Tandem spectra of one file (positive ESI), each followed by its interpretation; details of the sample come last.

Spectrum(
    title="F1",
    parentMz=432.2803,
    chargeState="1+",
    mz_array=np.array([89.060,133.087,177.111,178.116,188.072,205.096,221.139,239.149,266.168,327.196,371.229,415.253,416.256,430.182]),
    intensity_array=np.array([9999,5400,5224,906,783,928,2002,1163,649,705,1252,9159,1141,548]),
    assignment=["C4H9O2+","","C8H17O4+","","","","C13H19NO2+•","C10H23O6+","","","C16H35O9+ (C2H7NO lost)","C18H39O10+ (NH3 lost)","",""]
)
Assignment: Composition C18H42NO10+; not identified further. Class: Organooxygen compounds. Confidence 1.00. Elutes at 0.6 min.

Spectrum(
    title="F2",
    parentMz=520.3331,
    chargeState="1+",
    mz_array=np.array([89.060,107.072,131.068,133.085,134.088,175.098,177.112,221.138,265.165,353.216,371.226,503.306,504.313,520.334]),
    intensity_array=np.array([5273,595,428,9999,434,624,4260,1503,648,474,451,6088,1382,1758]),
    assignment=["C4H9O2+","","","C6H13O3+","","","C8H17O4+","C10H21O5+","","","","C22H47O12+ (NH3 lost)","","precursor"]
)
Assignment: C22H46O12, [M+NH4]+: undecaethylene glycol or an isomer (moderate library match). OCCOCCOCCOCCOCCOCCOCCOCCOCCOCCOCCO. Compound class: Organic oxygen compounds > Organooxygen compounds. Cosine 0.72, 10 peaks. Elutes at 1.6 min.

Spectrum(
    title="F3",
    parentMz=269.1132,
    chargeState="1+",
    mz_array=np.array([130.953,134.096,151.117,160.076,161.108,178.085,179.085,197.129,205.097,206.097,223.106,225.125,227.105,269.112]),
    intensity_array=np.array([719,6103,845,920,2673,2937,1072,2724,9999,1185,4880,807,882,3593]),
    assignment=["","C9H12N+","","C10H10NO+","C10H13N2+","C10H12NO2+ (C2H5NO3 lost)","","C10H17N2O2+ (C2O3 lost)","C11H13N2O2+ (CH2O2 + H2O lost)","","C11H15N2O3+ (CH2O2 lost)","","","precursor"]
)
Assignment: Ion C12H17N2O5+, likely [M+H]+ of C12H16N2O5; structure open. Class: Carboxylic acids and derivatives. Confidence 0.93. Elutes at 0.9 min.
Possible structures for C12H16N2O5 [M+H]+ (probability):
  NC(CCCCn1c(C=O)ccc1C(=O)O)C(=O)O (in silico): 0.18
  something else: 0.82

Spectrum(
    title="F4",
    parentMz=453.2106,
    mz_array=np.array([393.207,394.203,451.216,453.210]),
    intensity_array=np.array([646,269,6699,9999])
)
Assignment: No annotation. Elutes at 0.7 min.

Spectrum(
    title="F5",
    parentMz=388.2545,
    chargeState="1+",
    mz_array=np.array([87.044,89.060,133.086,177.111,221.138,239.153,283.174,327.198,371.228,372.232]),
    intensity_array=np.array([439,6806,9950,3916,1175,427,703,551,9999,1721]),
    assignment=["C4H7O2+","C4H9O2+","C6H13O3+","C8H17O4+","","","C12H27O7+","","C16H35O9+ (NH3 lost)",""]
)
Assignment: Best structure, with high confidence: Octaethylene glycol, OCCOCCOCCOCCOCCOCCOCCOCCO (C16H34O9, [M+NH4]+). Class: Organooxygen compounds. Confidence 0.91. Elutes at 0.6 min.
Possible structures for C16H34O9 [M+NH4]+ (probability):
  Octaethylene glycol, OCCOCCOCCOCCOCCOCCOCCOCCO: 0.91
  something else: 0.09

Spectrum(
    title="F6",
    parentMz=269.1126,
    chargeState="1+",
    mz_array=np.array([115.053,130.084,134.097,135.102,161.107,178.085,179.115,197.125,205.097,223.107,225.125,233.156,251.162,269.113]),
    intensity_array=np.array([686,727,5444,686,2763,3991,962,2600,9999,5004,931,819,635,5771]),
    assignment=["","","C9H12N+","","C10H13N2+","C10H12NO2+ (C2H5NO3 lost)","","","C11H13N2O2+ (CH2O2 + H2O lost)","C11H15N2O3+ (CH2O2 lost)","","","","precursor"]
)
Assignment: Ion C12H17N2O5+, likely [M+H]+ of C12H16N2O5; structure open. Class: Carboxylic acids and derivatives. Confidence 0.94. Elutes at 1.0 min.
Possible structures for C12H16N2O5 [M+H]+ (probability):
  NC(CCCCn1c(C=O)ccc1C(=O)O)C(=O)O (in silico): 0.18
  something else: 0.82

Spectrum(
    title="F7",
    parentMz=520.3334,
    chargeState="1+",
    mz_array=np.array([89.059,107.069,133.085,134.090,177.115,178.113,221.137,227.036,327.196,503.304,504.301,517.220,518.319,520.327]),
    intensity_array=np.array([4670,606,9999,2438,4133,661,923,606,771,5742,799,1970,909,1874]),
    assignment=["C4H9O2+","C4H11O3+","C6H13O3+","","C11H15NO+•","","C10H21O5+","","","C22H47O12+ (NH3 lost)","C21H46NO12+ (CH4 lost)","","","precursor"]
)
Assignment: Composition C22H50NO12+; not identified further. Class: Organooxygen compounds. Confidence 1.00. Elutes at 1.3 min.

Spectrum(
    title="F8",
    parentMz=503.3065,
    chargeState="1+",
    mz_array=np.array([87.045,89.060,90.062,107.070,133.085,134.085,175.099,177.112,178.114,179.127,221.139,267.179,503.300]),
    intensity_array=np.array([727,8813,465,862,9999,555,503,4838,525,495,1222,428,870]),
    assignment=["","C4H9O2+","","C4H11O3+","C6H13O3+","","","C8H17O4+","","","C10H21O5+","","precursor"]
)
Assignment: Tentative: undecaethylene glycol (C22H46O12, [M+H]+), OCCOCCOCCOCCOCCOCCOCCOCCOCCOCCOCCO, or a close isomer. Class: Organooxygen compounds. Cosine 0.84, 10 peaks. Possibly an in-source product of F2. Elutes at 1.6 min.

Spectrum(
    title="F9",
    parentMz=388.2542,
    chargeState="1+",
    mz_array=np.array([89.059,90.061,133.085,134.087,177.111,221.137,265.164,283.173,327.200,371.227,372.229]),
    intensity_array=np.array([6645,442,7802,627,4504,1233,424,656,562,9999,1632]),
    assignment=["C4H9O2+","","C6H13O3+","","C8H17O4+","","","C12H27O7+","C14H31O8+ (C2H7NO lost)","C16H35O9+ (NH3 lost)",""]
)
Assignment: Best structure, with high confidence: Octaethylene glycol, OCCOCCOCCOCCOCCOCCOCCOCCO (C16H34O9, [M+NH4]+). Class: Organooxygen compounds. Confidence 0.90. Elutes at 0.6 min.
Possible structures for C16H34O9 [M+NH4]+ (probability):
  Octaethylene glycol, OCCOCCOCCOCCOCCOCCOCCOCCO: 0.90
  something else: 0.10

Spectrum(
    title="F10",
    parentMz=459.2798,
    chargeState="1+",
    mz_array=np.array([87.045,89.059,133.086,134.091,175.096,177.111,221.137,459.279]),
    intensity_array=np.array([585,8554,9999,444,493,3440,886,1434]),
    assignment=["C4H7O2+","C4H9O2+","C6H13O3+","","C8H15O4+","C8H17O4+","C10H21O5+","precursor"]
)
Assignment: [M+H]+ of C20H42O11. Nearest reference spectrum decaethylene glycol, OCCOCCOCCOCCOCCOCCOCCOCCOCCOCCO; the fit is partial, so an isomer is as likely. (Organooxygen compounds). Elutes at 1.1 min.

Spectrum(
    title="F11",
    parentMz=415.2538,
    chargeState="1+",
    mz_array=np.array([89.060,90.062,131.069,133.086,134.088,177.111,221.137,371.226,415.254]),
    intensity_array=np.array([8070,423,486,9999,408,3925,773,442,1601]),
    assignment=["C4H9O2+","","C6H11O3+","C6H13O3+","","C8H17O4+","C10H21O5+","C16H35O9+ (C2H4O lost)","precursor"]
)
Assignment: [M+H]+, C18H38O10, OCCOCCOCCOCCOCCOCCOCCOCCOCCO, Nonaethylene glycol [level 2]. Compound class: Organic oxygen compounds / Organooxygen compounds. Elutes at 0.8 min.

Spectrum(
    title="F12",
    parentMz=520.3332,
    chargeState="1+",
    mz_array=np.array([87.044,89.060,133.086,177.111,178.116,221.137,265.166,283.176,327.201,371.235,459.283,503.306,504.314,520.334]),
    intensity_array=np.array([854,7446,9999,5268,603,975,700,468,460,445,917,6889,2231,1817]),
    assignment=["C4H7O2+","C4H9O2+","C6H13O3+","C8H17O4+","","C10H21O5+","","","","","","C22H47O12+ (NH3 lost)","","precursor"]
)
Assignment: Formula C22H46O12, ion [M+NH4]+. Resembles undecaethylene glycol (C(COCCOCCOCCOCCOCCOCCOCCOCCOCCO)OCCO) but not peak for peak; possibly an isomer. Belongs to Organic oxygen compounds > Organooxygen compounds. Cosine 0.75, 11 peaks. Elutes at 1.7 min.

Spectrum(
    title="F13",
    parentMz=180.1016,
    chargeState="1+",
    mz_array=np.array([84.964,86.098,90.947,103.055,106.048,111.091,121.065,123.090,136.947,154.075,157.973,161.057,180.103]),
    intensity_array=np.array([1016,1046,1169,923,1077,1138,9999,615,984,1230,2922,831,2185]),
    assignment=["","","","","","","C8H9O+ (C2H5NO lost)","","","","","","precursor"]
)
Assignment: Composition C10H14NO2+; not identified further. Confidence 0.97. Elutes at 0.9 min.

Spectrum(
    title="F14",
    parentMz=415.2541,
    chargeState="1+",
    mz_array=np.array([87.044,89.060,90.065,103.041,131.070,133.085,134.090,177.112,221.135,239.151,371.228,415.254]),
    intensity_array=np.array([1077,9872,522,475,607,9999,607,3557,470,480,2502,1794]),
    assignment=["C4H7O2+","C4H9O2+","","","C6H11O3+","C6H13O3+","","C8H17O4+","","","C16H35O9+ (C2H4O lost)","precursor"]
)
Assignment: C18H38O10, [M+H]+: Nonaethylene glycol or an isomer (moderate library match). OCCOCCOCCOCCOCCOCCOCCOCCOCCO. Compound class: Organooxygen compounds. Elutes at 0.7 min.

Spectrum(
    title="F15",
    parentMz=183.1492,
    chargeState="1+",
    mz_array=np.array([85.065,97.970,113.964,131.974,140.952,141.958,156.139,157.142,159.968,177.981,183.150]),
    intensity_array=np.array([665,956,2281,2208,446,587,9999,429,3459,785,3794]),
    assignment=["C5H9O+ (C5H10N2 lost)","","","","","","C9H18NO+ (HCN lost)","","","","precursor"]
)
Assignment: Ion C10H19N2O+, likely [M+H]+ of C10H18N2O; structure open. Confidence 0.91. Elutes at 1.5 min.

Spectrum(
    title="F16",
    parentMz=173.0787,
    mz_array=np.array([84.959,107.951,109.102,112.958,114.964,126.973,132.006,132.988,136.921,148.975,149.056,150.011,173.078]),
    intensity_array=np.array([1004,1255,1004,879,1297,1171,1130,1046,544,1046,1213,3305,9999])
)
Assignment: No confident match or formula. Elutes at 1.4 min.

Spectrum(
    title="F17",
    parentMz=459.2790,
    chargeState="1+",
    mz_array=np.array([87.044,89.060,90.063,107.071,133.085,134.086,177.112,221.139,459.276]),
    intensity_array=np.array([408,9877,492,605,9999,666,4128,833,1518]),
    assignment=["C4H7O2+","C4H9O2+","","C4H11O3+","C6H13O3+","","C8H17O4+","","precursor"]
)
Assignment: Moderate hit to decaethylene glycol, OCCOCCOCCOCCOCCOCCOCCOCCOCCOCCO; C20H42O11 as [M+H]+. The formula is firmer than the structure. (Organic oxygen compounds / Organooxygen compounds). Elutes at 1.2 min.

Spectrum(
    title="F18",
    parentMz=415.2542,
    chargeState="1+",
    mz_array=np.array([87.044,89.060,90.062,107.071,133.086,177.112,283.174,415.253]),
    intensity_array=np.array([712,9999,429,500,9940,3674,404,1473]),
    assignment=["C4H7O2+","C4H9O2+","","C4H11O3+","C6H13O3+","C8H17O4+","C12H27O7+","precursor"]
)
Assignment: Nonaethylene glycol, C18H38O10, [M+H]+, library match (level 2). SMILES OCCOCCOCCOCCOCCOCCOCCOCCOCCO. (Organic oxygen compounds > Organooxygen compounds). Elutes at 0.8 min.

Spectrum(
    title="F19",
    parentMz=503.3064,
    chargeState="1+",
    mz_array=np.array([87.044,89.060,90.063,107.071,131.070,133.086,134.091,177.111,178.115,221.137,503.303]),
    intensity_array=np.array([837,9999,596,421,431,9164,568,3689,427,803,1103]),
    assignment=["C4H7O2+","C4H9O2+","","C4H11O3+","C6H11O3+","C6H13O3+","","C8H17O4+","","C10H21O5+","precursor"]
)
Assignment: Neutral formula C22H46O12 ([M+H]+); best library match undecaethylene glycol, SMILES OCCOCCOCCOCCOCCOCCOCCOCCOCCOCCOCCO. Class: Organic oxygen compounds > Organooxygen compounds. Elutes at 1.8 min.

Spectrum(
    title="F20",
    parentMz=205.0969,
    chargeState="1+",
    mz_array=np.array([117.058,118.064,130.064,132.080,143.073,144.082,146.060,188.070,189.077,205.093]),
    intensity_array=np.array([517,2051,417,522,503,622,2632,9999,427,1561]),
    assignment=["","","C9H8N+ (C2H5NO2 lost)","C9H10N+ (C2H3NO2 lost)","","","C9H8NO+ (C2H5NO lost)","C11H10NO2+ (NH3 lost)","",""]
)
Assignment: [M+H]+, C11H12N2O2, NC(Cc1c[nH]c2ccccc12)C(=O)O, Tryptophan [level 2] The spectrum does not separate it from O=C(O)CNCc1c[nH]c2ccccc12. (Organoheterocyclic compounds / Indoles and derivatives). Elutes at 0.5 min.

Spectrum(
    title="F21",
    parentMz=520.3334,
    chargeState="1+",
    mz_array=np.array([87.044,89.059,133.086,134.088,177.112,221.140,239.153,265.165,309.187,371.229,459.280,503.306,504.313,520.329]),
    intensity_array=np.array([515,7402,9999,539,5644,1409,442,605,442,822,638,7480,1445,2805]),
    assignment=["C4H7O2+","C4H9O2+","C6H13O3+","","C8H17O4+","C13H19NO2+•","","","","","","C22H47O12+ (NH3 lost)","","precursor"]
)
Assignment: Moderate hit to undecaethylene glycol, OCCOCCOCCOCCOCCOCCOCCOCCOCCOCCOCCO; C22H46O12 as [M+NH4]+. The formula is firmer than the structure. Compound class: Organooxygen compounds. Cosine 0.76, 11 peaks. Elutes at 1.7 min.

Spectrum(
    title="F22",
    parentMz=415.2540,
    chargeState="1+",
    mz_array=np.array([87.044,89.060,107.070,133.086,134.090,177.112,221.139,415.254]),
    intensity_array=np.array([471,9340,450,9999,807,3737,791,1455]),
    assignment=["C4H7O2+","C4H9O2+","C4H11O3+","C6H13O3+","","C8H17O4+","C10H21O5+","precursor"]
)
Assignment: Level 2: Nonaethylene glycol | C18H38O10 | [M+H]+ | OCCOCCOCCOCCOCCOCCOCCOCCOCCO. Compound class: Organic oxygen compounds / Organooxygen compounds. Elutes at 0.8 min.

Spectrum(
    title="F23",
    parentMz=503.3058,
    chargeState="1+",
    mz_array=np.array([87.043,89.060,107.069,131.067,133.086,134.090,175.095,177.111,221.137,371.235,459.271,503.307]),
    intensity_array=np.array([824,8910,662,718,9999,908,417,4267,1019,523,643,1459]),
    assignment=["C4H7O2+","C4H9O2+","C4H11O3+","","C6H13O3+","","","C8H17O4+","C10H21O5+","","","precursor"]
)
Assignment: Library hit: undecaethylene glycol; C22H46O12; [M+H]+; OCCOCCOCCOCCOCCOCCOCCOCCOCCOCCOCCO. Stereochemistry is not determined. Class: Organic oxygen compounds / Organooxygen compounds. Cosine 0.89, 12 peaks. Elutes at 1.6 min.

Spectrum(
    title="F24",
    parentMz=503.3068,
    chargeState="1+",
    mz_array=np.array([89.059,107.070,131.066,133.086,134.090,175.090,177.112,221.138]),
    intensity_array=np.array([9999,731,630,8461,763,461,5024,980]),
    assignment=["C4H9O2+","C4H11O3+","","C6H13O3+","","","C8H17O4+","C10H21O5+"]
)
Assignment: Level 3: C22H46O12 | [M+H]+ | undecaethylene glycol or isomer | OCCOCCOCCOCCOCCOCCOCCOCCOCCOCCOCCO. Belongs to Organic oxygen compounds / Organooxygen compounds. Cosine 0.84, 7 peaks. Elutes at 1.6 min.

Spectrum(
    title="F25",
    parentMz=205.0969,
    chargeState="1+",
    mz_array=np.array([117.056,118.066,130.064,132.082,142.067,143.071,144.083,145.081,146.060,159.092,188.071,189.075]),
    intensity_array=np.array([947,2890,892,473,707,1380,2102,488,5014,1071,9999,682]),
    assignment=["","C8H8N+ (C3H5NO2 lost)","C9H8N+ indolylmethyl (quinolinium)","","","","","","C9H8NO+ (C2H5NO lost)","C10H11N2+ tryptophan immonium","C11H10NO2+ (NH3 lost)",""]
)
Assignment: Putatively Tryptophan (C11H12N2O2, [M+H]+): NC(Cc1c[nH]c2ccccc12)C(=O)O. Class: Organoheterocyclic compounds / Indoles and derivatives. Elutes at 0.6 min.

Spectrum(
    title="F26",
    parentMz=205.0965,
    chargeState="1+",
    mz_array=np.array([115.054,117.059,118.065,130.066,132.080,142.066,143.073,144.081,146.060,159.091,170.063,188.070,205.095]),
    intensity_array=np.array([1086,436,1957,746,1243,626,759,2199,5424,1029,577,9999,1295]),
    assignment=["C9H7+ (C2H6N2O2 lost)","","C8H8N+ (C3H5NO2 lost)","C9H8N+ (C2H5NO2 lost)","C9H10N+ (C2H3NO2 lost)","","","C10H10N+ (CH3NO2 lost)","C9H8NO+ (C2H5NO lost)","C10H11N2+ (CH2O2 lost)","","C11H10NO2+ (NH3 lost)","precursor"]
)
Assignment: [M+H]+ of Tryptophan (C11H12N2O2); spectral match. NC(Cc1c[nH]c2ccccc12)C(=O)O Could also be O=C(O)CNCc1c[nH]c2ccccc12. Class: Indoles and derivatives. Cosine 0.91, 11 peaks. Elutes at 0.6 min.

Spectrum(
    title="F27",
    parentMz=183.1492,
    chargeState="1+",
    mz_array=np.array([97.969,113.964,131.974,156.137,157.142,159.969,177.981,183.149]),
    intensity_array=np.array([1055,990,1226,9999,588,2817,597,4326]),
    assignment=["","","","C9H18NO+ (HCN lost)","","","","precursor"]
)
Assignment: Ion C10H19N2O+, likely [M+H]+ of C10H18N2O; structure open. Confidence 0.92. Elutes at 1.5 min.

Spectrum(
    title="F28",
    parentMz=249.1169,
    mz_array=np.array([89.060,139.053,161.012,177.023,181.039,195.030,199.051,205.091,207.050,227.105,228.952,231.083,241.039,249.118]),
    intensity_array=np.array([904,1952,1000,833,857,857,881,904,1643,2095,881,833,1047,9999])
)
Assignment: Not annotated. Elutes at 1.2 min.

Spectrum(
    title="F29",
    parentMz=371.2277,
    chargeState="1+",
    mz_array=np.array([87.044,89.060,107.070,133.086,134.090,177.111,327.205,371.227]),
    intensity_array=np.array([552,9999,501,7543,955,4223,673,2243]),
    assignment=["C4H7O2+","C4H9O2+","C4H11O3+","C6H13O3+","","C8H17O4+","","precursor"]
)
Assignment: Composition C16H35O9+; not identified further. Class: Organooxygen compounds. Confidence 0.99. Elutes at 0.6 min.

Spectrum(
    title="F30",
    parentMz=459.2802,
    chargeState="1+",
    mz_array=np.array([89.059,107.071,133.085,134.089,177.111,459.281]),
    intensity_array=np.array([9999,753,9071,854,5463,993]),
    assignment=["C4H9O2+","","C6H13O3+","","C8H17O4+","precursor"]
)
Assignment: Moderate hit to decaethylene glycol, OCCOCCOCCOCCOCCOCCOCCOCCOCCOCCO; C20H42O11 as [M+H]+. The formula is firmer than the structure. Compound class: Organooxygen compounds. Elutes at 1.1 min.

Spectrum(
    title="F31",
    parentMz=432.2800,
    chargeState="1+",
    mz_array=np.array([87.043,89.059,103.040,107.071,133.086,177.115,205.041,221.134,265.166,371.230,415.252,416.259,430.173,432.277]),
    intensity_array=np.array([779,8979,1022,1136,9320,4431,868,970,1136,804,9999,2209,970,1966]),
    assignment=["C4H7O2+","C4H9O2+","","C4H11O3+","C6H13O3+","C11H15NO+•","","","","","C18H39O10+ (NH3 lost)","","","precursor"]
)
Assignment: Composition C18H42NO10+; not identified further. Class: Organooxygen compounds. Confidence 1.00. Elutes at 0.7 min.

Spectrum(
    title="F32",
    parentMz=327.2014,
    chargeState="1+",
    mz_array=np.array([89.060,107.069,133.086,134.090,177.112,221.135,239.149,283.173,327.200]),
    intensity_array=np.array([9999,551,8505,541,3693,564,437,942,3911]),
    assignment=["C4H9O2+","","C6H13O3+","","C8H17O4+","","C10H23O6+ (C4H8O2 lost)","C12H27O7+ (C2H4O lost)","precursor"]
)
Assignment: heptaethylene glycol, OCCOCCOCCOCCOCCOCCOCCO or a close isomer (C14H30O8, [M+H]+). Class: Organooxygen compounds. Confidence 0.97. Elutes at 0.5 min.
Possible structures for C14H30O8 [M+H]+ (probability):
  heptaethylene glycol, OCCOCCOCCOCCOCCOCCOCCO: 0.48
  something else: 0.52

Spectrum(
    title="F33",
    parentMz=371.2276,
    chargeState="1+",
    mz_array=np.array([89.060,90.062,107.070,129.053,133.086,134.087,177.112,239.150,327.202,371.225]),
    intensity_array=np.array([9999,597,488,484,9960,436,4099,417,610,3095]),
    assignment=["C4H9O2+","","C4H11O3+","","C6H13O3+","","C8H17O4+","C10H23O6+","C14H31O8+ (C2H4O lost)","precursor"]
)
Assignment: Best structure, with high confidence: Octaethylene glycol, OCCOCCOCCOCCOCCOCCOCCOCCO (C16H34O9, [M+H]+). Class: Organooxygen compounds. Confidence 0.91. Elutes at 0.6 min.
Possible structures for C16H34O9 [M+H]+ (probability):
  Octaethylene glycol, OCCOCCOCCOCCOCCOCCOCCOCCO: 0.91
  something else: 0.09

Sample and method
Species: Homo sapiens
Mass spectrometer: maXis
Sample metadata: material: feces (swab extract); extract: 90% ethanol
Project: AMG 500 09202016
Keywords: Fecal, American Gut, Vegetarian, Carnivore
